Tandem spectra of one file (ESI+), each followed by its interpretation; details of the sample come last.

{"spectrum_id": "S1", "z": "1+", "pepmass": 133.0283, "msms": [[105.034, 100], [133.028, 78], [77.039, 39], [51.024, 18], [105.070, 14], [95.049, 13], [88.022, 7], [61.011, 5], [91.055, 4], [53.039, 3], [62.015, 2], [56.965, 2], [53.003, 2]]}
Composition C8H5O2+; not identified further. Retention 403 s.
Assigned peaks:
51.024 = C4H3+ loss of C4H2O2
77.039 = C6H5+ loss of C2O2
105.034 = C7H5O+ loss of CO
133.028 = precursor
Candidates, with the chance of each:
2-carboxybenzaldehyde, O=Cc1ccccc1C(=O)O as [M+H-H2O]+ 0.03
pentalene-1,6-dione, O=c1ccc2ccc(=O)c1=2 as [M+H]+ 0.03
bicyclo[4.2.0]octa-1(8),3,5-triene-2,7-dione, O=c1cccc2c(=O)cc1-2 as [M+H]+ 0.03
pentalene-1,4-dione, O=c1ccc2c(=O)ccc1=2 as [M+H]+ 0.03
something else 0.88

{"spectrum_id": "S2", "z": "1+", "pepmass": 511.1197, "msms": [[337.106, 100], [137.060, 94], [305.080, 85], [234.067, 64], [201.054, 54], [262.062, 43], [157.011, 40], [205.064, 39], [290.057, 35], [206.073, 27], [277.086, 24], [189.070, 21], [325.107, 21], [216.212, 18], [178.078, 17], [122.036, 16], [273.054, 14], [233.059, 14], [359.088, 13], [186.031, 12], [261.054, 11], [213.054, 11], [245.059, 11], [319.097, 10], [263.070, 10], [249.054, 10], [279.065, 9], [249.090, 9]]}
Ion C24H24NaO11+, likely [M+Na]+ of C24H24O11; structure open. Class: 2-arylbenzofuran flavonoids. Retention 509 s.
Assigned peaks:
122.036 = C7H6O2+•
137.060 = C8H9O2+
157.011 = C4H6NaO5+
178.078 = C14H10+•
186.031 = C11H6O3+•
189.070 = C15H9+
201.054 = C12H9O3+
205.064 = C15H9O+
206.073 = C15H10O+•
213.054 = C13H9O3+
233.059 = C16H9O2+
263.070 = C17H11O3+
277.086 = C18H13O3+
279.065 = C17H11O4+
290.057 = C18H10O4+•
305.080 = C17H14NaO4+
319.097 = C20H15O4+
325.107 = C19H17O5+
337.106 = C18H18NaO5+
Candidates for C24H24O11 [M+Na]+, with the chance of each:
COc1cc(C2Oc3c(OC)cc(C=CC(=O)OC(CC(=O)O)C(=O)O)cc3C2CO)ccc1O 0.57
something else 0.43

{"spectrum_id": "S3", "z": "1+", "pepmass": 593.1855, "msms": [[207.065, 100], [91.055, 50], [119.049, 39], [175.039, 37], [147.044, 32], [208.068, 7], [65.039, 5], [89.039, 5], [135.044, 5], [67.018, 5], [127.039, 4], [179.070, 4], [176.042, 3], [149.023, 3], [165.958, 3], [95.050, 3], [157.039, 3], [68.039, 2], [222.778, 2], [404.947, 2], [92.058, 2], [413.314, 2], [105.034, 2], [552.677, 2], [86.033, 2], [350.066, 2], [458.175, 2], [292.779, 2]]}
Composition C28H33O14+; not identified further. Class: Cinnamic acids and derivatives. Retention 468 s.
Assigned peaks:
65.039 = C5H5+
67.018 = C4H3O+
89.039 = C7H5+
91.055 = C7H7+
119.049 = C8H7O+
127.039 = C6H7O3+
135.044 = C8H7O2+
147.044 = C9H7O2+
175.039 = C10H7O3+
207.065 = C11H11O4+

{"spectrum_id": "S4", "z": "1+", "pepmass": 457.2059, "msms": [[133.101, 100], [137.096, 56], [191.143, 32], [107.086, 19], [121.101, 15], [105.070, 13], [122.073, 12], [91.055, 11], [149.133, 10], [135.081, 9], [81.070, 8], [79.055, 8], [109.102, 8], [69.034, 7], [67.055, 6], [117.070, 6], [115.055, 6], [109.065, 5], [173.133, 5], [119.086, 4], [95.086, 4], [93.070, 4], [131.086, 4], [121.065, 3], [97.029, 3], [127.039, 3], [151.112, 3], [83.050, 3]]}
Composition C22H33O10+; not identified further. Class: Fatty Acyls. Retention 485 s.
Assigned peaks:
67.055 = C5H7+
69.034 = C4H5O+
79.055 = C6H7+
81.070 = C6H9+
91.055 = C7H7+
95.086 = C7H11+
105.070 = C8H9+
107.086 = C8H11+
109.065 = C7H9O+
109.102 = C8H13+
115.055 = C9H7+
117.070 = C9H9+
119.086 = C9H11+
121.101 = C9H13+
122.073 = C8H10O+•
133.101 = C10H13+
135.081 = C9H11O+
137.096 = C9H13O+
149.133 = C11H17+
173.133 = C13H17+
191.143 = C13H19O+

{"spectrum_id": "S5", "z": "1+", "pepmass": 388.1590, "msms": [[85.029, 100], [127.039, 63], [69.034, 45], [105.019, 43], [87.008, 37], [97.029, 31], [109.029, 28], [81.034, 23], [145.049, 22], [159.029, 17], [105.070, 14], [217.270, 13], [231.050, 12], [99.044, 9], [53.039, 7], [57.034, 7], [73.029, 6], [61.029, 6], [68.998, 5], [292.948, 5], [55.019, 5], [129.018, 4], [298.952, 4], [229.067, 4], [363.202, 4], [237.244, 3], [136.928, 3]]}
Ion C17H26NO9+, likely [M+NH4]+ of C17H22O9; structure open. Retention 464 s.
Assigned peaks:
53.039 = C4H5+
55.019 = C3H3O+
57.034 = C3H5O+
61.029 = C2H5O2+
68.998 = C3HO2+
69.034 = C4H5O+
73.029 = C3H5O2+
81.034 = C5H5O+
85.029 = C4H5O2+
87.008 = C3H3O3+
97.029 = C5H5O2+
99.044 = C5H7O2+
105.019 = C3H5O4+
105.070 = C8H9+
109.029 = C6H5O2+
127.039 = C6H7O3+
129.018 = C5H5O4+
145.049 = C6H9O4+
159.029 = C6H7O5+
231.050 = C9H11O7+
Candidates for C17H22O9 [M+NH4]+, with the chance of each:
O=C(O)CC(=O)OCC1OC(OCCc2ccccc2)C(O)C(O)C1O (in silico) 0.15
something else 0.85

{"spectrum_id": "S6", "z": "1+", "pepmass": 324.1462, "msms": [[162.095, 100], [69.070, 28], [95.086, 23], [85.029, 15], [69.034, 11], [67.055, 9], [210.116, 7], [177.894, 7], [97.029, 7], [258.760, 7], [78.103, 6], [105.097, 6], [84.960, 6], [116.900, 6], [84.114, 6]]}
Ion C13H26NO6S+, likely [M+H]+ of C13H25NO6S; structure open. Class: Organooxygen compounds. Retention 426 s.
Assigned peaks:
67.055 = C5H7+
69.034 = C4H5O+
69.070 = C5H9+
85.029 = C4H5O2+
95.086 = C7H11+
97.029 = C5H5O2+
162.095 = C7H16NOS+
210.116 = C8H20NO3S+
Candidates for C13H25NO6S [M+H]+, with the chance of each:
CCCCCCC(=NO)SC1OC(CO)C(O)C(O)C1O (in silico) 0.09
CC(C)CCCC(=NO)SC1OC(CO)C(O)C(O)C1O (in silico) 0.03
something else 0.88

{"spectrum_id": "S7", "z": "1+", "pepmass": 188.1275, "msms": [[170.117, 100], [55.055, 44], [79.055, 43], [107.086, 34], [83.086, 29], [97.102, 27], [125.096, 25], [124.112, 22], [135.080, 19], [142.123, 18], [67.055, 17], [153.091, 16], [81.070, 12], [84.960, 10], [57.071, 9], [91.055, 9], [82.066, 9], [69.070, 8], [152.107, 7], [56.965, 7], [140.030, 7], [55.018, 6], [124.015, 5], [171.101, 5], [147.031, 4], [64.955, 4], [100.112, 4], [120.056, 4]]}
Ion C9H18NO3+, likely [M+H]+ of C9H17NO3; structure open. Class: Fatty Acyls. Retention 408 s.
Assigned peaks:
55.018 = C3H3O+
55.055 = C4H7+
57.071 = C4H9+
67.055 = C5H7+
69.070 = C5H9+
79.055 = C6H7+
81.070 = C6H9+
82.066 = C5H8N+
83.086 = C6H11+
91.055 = C7H7+ loss of C2H11NO3
97.102 = C7H13+ loss of C2H5NO3
100.112 = C6H14N+ loss of C3H4O3
107.086 = C8H11+ loss of CH7NO3
124.112 = C8H14N+ loss of CH2O2 + H2O
125.096 = C8H13O+ loss of CH5NO2
135.080 = C9H11O+ loss of 2 H2O + NH3
142.123 = C8H16NO+ loss of CH2O2
152.107 = C9H14NO+ loss of 2 H2O
153.091 = C9H13O2+ loss of H2O + NH3
170.117 = C9H16NO2+ loss of H2O
171.101 = C9H15O3+ loss of NH3
Candidates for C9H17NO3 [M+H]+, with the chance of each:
9-amino-9-oxononanoic acid, NC(=O)CCCCCCCC(=O)O 0.33
something else 0.67

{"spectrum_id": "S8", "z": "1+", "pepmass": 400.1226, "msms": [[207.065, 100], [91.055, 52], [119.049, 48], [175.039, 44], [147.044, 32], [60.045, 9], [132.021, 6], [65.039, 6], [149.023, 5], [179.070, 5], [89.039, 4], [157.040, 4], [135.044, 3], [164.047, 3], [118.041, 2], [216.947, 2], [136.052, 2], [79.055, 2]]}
Tentative composition C17H22NO10+. Retention 451 s.
Assigned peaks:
60.045 = C2H6NO+
65.039 = C5H5+
89.039 = C7H5+
91.055 = C7H7+
119.049 = C8H7O+
147.044 = C9H7O2+
149.023 = C8H5O3+
175.039 = C10H7O3+
179.070 = C10H11O3+
207.065 = C11H11O4+

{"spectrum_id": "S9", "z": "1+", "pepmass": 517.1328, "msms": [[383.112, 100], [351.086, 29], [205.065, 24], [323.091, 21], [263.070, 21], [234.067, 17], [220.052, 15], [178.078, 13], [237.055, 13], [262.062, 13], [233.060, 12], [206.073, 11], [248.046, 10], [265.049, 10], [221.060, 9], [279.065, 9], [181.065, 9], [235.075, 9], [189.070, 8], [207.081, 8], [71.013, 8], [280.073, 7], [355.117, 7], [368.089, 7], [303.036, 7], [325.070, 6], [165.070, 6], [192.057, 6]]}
Ion C25H25O12+, likely [M+H]+ of C25H24O12; structure open. Retention 453 s.
Assigned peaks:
71.013 = C3H3O2+
165.070 = C13H9+
178.078 = C14H10+•
181.065 = C13H9O+
189.070 = C15H9+
205.065 = C15H9O+
206.073 = C15H10O+•
207.081 = C15H11O+
220.052 = C15H8O2+•
221.060 = C15H9O2+
233.060 = C16H9O2+
234.067 = C16H10O2+•
237.055 = C15H9O3+
263.070 = C17H11O3+
303.036 = C11H11O10+
323.091 = C19H15O5+
383.112 = C21H19O7+

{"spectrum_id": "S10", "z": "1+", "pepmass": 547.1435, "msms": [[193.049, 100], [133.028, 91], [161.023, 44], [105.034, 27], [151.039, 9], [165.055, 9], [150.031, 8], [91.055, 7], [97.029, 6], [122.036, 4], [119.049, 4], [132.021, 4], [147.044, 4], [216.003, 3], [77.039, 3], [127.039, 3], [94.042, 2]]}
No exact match. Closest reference: a known compound, COc1ccc(C=CC(=O)OC2C(O)CC(O)(C(=O)O)CC2OC(=O)C=Cc2ccc(O)c(O)c2)cc1O ([M+H]+ 531.1497), shifted by +15.9949 (+O). So [M+H]+ of C26H26O13. Suggests an extra oxygen (hydroxylated or oxidized form). The link is tentative. Retention 408 s.
Assigned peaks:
77.039 = C6H5+
91.055 = C7H7+
105.034 = C7H5O+
119.049 = C8H7O+
133.028 = C8H5O2+
151.039 = C8H7O3+
161.023 = C9H5O3+
165.055 = C9H9O3+
193.049 = C10H9O4+

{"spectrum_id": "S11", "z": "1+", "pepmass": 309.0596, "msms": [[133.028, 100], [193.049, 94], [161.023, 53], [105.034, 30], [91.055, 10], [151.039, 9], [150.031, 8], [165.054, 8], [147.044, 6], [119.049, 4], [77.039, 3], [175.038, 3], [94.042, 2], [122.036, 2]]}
Ion C14H13O8+, likely [M+H]+ of C14H12O8; structure open. Class: Cinnamic acids and derivatives. Retention 404 s.
Assigned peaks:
91.055 = C7H7+
105.034 = C7H5O+
133.028 = C8H5O2+
147.044 = C9H7O2+
151.039 = C8H7O3+
161.023 = C9H5O3+
165.054 = C9H9O3+
193.049 = C10H9O4+
Candidates, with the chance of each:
COc1cc(C=CC(=O)OC(=O)C=CC(=O)O)cc(O)c1O as [M+H]+ (in silico) 0.11
COc1cc(C=CC(=O)OC(CC(=O)O)C(=O)O)cc(O)c1O as [M+H-H2O]+ 0.09
something else 0.80

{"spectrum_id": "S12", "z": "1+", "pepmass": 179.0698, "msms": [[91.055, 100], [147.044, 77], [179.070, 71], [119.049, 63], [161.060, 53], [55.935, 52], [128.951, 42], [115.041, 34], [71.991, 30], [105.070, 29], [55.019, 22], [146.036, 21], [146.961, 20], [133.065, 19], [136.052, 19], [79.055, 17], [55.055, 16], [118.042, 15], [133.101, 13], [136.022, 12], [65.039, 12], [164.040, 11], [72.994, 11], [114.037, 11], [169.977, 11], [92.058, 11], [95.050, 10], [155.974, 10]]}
Formula C10H10O3, ion [M+H]+. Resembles Coniferyl aldehyde (COc1cc(C=CC=O)ccc1O) but not peak for peak; possibly an isomer. Retention 466 s.
Assigned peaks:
65.039 = C5H5+
79.055 = C6H7+
91.055 = C7H7+ loss of C3H4O3
105.070 = C8H9+ loss of C2H2O3
118.042 = C8H6O+•
119.049 = C8H7O+ loss of C2H4O2
133.065 = C9H9O+ loss of CH2O2
136.052 = C8H8O2+•
146.036 = C9H6O2+•
147.044 = C9H7O2+ loss of CH4O
161.060 = C10H9O2+ loss of H2O
179.070 = precursor

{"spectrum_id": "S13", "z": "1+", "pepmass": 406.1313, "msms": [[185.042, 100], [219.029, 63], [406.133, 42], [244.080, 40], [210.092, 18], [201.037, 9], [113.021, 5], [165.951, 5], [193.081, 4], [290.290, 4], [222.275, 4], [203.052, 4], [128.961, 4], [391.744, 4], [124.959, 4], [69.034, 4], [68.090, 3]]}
Ion C15H29NNaO6S2+, likely [M+Na]+ of C15H29NO6S2; structure open. Retention 493 s.
Assigned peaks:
113.021 = C3H6NaO3+
244.080 = C8H15NNaO6+
406.133 = precursor
Candidates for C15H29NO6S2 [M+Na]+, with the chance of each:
CSCCCCCCCC(=NO)SC1OC(CO)C(O)C(O)C1O 0.52
something else 0.48

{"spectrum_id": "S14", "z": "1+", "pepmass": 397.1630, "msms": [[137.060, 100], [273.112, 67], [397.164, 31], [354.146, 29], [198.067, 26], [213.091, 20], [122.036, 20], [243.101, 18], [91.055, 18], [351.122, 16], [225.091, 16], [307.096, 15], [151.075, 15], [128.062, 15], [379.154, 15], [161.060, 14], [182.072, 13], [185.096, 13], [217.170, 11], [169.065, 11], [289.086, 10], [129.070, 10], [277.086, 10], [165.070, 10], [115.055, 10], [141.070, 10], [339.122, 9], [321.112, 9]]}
Composition C23H25O6+; not identified further. Retention 412 s.
Assigned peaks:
91.055 = C7H7+
115.055 = C9H7+
122.036 = C7H6O2+•
128.062 = C10H8+•
129.070 = C10H9+
137.060 = C8H9O2+
141.070 = C11H9+
151.075 = C9H11O2+
161.060 = C10H9O2+
165.070 = C13H9+
169.065 = C12H9O+
182.072 = C13H10O+•
185.096 = C13H13O+
198.067 = C13H10O2+•
213.091 = C14H13O2+
225.091 = C15H13O2+
277.086 = C18H13O3+
379.154 = C23H23O5+ loss of H2O
397.164 = precursor

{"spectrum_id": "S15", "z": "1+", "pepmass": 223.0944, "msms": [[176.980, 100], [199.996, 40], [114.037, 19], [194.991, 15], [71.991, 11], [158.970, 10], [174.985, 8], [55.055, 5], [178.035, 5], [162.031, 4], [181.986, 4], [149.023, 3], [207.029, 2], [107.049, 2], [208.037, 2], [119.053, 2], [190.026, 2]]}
No confident match or formula. Retention 468 s.

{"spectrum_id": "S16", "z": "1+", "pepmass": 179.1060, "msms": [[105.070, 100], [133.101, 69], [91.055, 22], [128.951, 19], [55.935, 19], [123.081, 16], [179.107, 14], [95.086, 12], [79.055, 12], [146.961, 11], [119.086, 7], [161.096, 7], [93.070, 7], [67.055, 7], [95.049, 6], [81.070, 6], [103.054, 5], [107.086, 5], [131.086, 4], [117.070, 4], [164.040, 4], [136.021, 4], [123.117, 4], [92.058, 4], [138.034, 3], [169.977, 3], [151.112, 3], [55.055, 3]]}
Composition C11H15O2+; not identified further. Retention 529 s.
Assigned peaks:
67.055 = C5H7+
79.055 = C6H7+
81.070 = C6H9+ loss of C5H6O2
91.055 = C7H7+ loss of C4H8O2
93.070 = C7H9+ loss of C4H6O2
95.049 = C6H7O+ loss of C5H8O
95.086 = C7H11+ loss of C4H4O2
103.054 = C8H7+ loss of C3H8O2
105.070 = C8H9+ loss of C3H6O2
107.086 = C8H11+ loss of C3H4O2
117.070 = C9H9+ loss of C2H6O2
119.086 = C9H11+ loss of C2H4O2
123.081 = C8H11O+ loss of C3H4O
131.086 = C10H11+ loss of CH4O2
133.101 = C10H13+ loss of CH2O2
161.096 = C11H13O+ loss of H2O
179.107 = precursor

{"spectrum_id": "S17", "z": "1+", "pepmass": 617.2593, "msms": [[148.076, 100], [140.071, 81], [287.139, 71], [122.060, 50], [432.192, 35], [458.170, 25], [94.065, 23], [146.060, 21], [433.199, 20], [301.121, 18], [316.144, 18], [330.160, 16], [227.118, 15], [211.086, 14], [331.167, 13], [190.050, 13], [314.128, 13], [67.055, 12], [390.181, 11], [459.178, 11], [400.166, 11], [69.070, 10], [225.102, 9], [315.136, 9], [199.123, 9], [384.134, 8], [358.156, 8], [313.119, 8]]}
Composition C33H37N4O8+; not identified further. Class: Tetrapyrroles and derivatives. Retention 543 s.
Assigned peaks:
67.055 = C5H7+
69.070 = C5H9+
94.065 = C6H8N+
122.060 = C7H8NO+
140.071 = C7H10NO2+
146.060 = C9H8NO+
148.076 = C9H10NO+
190.050 = C10H8NO3+
199.123 = C13H15N2+
211.086 = C13H11N2O+
225.102 = C14H13N2O+
227.118 = C14H15N2O+
287.139 = C16H19N2O3+
313.119 = C17H17N2O4+
314.128 = C20H16N3O+
316.144 = C17H20N2O4+•
330.160 = C18H22N2O4+•
331.167 = C18H23N2O4+
358.156 = C22H20N3O2+
384.134 = C23H18N3O3+
390.181 = C23H24N3O3+
400.166 = C24H22N3O3+
432.192 = C25H26N3O4+
433.199 = C22H29N2O7+
458.170 = C23H26N2O8+•
459.178 = C23H27N2O8+

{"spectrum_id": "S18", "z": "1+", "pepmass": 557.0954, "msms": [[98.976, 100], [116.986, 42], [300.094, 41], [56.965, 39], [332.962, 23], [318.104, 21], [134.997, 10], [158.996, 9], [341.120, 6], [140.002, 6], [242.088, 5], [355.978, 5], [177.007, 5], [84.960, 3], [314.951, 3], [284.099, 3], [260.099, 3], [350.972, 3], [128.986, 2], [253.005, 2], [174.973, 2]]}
No confident match or formula. Retention 545 s.

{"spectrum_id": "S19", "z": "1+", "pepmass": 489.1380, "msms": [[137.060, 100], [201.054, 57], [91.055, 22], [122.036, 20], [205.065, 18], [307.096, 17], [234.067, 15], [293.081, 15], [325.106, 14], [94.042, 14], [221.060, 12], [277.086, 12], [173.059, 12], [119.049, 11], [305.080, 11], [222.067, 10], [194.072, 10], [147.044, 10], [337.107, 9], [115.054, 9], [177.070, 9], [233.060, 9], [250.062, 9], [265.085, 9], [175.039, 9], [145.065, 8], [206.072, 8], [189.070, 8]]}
Ion C24H25O11+, likely [M+H]+ of C24H24O11; structure open. Class: 2-arylbenzofuran flavonoids. Retention 431 s.
Assigned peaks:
91.055 = C7H7+
94.042 = C6H6O+•
115.054 = C9H7+
119.049 = C8H7O+
122.036 = C7H6O2+•
137.060 = C8H9O2+
145.065 = C10H9O+
147.044 = C9H7O2+
173.059 = C11H9O2+
175.039 = C10H7O3+
177.070 = C14H9+
189.070 = C15H9+
201.054 = C12H9O3+
205.065 = C15H9O+
221.060 = C15H9O2+
222.067 = C15H10O2+•
233.060 = C16H9O2+
293.081 = C18H13O4+
337.107 = C20H17O5+
Candidates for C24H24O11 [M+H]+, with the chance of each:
COc1cc(C2Oc3c(OC)cc(C=CC(=O)OC(CC(=O)O)C(=O)O)cc3C2CO)ccc1O 0.55
something else 0.45

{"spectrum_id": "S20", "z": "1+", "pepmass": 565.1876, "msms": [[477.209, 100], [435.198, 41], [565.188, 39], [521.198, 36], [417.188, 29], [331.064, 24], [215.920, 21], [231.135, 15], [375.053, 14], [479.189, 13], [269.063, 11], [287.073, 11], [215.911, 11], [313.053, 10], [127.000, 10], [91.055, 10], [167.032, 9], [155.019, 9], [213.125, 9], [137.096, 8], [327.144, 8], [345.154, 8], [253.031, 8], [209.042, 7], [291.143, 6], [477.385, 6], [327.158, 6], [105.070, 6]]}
Ion C25H34NaO13+, likely [M+Na]+ of C25H34O13; structure open. Retention 525 s.
Assigned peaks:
91.055 = C7H7+
105.070 = C8H9+
127.000 = C3H4NaO4+
137.096 = C9H13O+
155.019 = C3H7O7+
167.032 = C6H8NaO4+
209.042 = C8H10NaO5+
213.125 = C13H18NaO+
231.135 = C13H20NaO2+
287.073 = C10H16NaO8+
291.143 = C11H24NaO7+
313.053 = C11H14NaO9+
327.158 = C18H24NaO4+
331.064 = C11H16NaO10+
417.188 = C21H30NaO7+
435.198 = C21H32NaO8+
477.209 = C23H34NaO9+ loss of C2O4
479.189 = C22H32NaO10+ loss of C3H2O3
565.188 = precursor
Candidates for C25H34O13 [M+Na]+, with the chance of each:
CC1=CC(=O)CC(C)(C)C1C=CC(C)OC1OC(COC(=O)CC(=O)O)C(O)C(OC(=O)CC(=O)O)C1O (in silico) 0.13
something else 0.87

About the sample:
Organism: Arabidopsis thaliana
Acquired on: Q Exactive
Preparation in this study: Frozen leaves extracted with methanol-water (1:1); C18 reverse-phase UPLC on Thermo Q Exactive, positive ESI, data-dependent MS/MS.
Sample metadata: method: C18 reverse phase, positive ESI, Q Exactive; genotype: sulfotransferase 2a mutant; material: leaves; time: 0 h after wounding; extract: methanol-water (1:1); treatment: wounding; setting: ambient light
Title: Athaliana WT mutant 0-6h positive mode
